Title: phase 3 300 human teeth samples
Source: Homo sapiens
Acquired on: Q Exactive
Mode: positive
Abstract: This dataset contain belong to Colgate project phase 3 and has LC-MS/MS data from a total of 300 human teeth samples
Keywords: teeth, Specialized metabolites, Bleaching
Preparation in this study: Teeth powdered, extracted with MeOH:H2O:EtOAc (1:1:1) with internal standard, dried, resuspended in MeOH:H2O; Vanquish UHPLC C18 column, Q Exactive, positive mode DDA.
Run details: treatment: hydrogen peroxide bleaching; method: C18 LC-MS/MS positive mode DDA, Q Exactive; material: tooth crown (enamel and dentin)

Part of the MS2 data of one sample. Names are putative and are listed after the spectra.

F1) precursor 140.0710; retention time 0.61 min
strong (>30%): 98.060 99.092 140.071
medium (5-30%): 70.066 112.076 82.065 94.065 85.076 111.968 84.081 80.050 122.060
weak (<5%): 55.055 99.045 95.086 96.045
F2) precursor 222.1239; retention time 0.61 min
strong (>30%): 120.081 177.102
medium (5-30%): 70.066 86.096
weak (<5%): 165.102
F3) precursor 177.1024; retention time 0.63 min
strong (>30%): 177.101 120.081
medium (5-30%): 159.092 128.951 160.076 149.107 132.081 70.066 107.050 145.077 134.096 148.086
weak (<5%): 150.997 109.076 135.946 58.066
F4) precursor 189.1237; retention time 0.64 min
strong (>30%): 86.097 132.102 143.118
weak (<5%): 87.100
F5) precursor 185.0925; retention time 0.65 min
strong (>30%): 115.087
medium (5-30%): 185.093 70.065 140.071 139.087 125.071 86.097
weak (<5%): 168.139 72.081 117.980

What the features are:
F1 (140.0710): Composition C7H10NO2+; not identified further. (p = 0.98).
Candidates for C7H9NO2 [M+H]+, with the chance of each: 0.20 CC(=O)c1oc(C)nc1C; 0.80 none of these
Fragment ions: 55.055 C4H7+; 70.066 C4H8N+; 80.050 C5H6N+; 82.065 C5H8N+; 84.081 C5H10N+; 94.065 C6H8N+; 98.060 C5H8NO+; 99.045 C5H7O2+; 112.076 C6H10NO+; 122.060 C7H8NO+; 140.071 precursor
F2 (222.1239): Composition C11H16N3O2+; not identified further. Class: Carboxylic acids and derivatives. (p = 0.99).
Fragment ions: 70.066 C4H8N+; 86.096 C5H12N+; 120.081 C8H10N+; 177.102 C10H13N2O+
F3 (177.1024): Composition C10H13N2O+; not identified further. Possibly formed in the source.
Fragment ions: 58.066 C3H8N+; 70.066 C4H8N+; 107.050 C7H7O+; 109.076 C6H9N2+; 120.081 C8H10N+; 132.081 C9H10N+; 145.077 C9H9N2+; 149.107 C9H13N2+; 159.092 C10H11N2+; 160.076 C10H10NO+; 177.101 precursor
F4 (189.1237): Likely formula C8H16N2O3 ([M+H]+, ion C8H17N2O3+). Class: Carboxylic acids and derivatives. (p = 0.97).
Candidates for C8H16N2O3 [M+H]+, with the chance of each: 0.15 Gly-Ile, CCC(C)C(NC(=O)CN)C(=O)O; 0.12 Gly-Leu, CC(C)CC(NC(=O)CN)C(=O)O; 0.73 none of these
Fragment ions: 86.097 C5H12N+; 132.102 C6H14NO2+; 143.118 C7H15N2O+
F5 (185.0925): Composition C8H13N2O3+; not identified further. (p = 0.99).
Fragment ions: 70.065 C4H8N+; 72.081 C4H10N+; 86.097 C5H12N+; 115.087 C5H11N2O+; 125.071 C6H9N2O+; 139.087 C7H11N2O+; 140.071 C7H10NO2+; 185.093 precursor
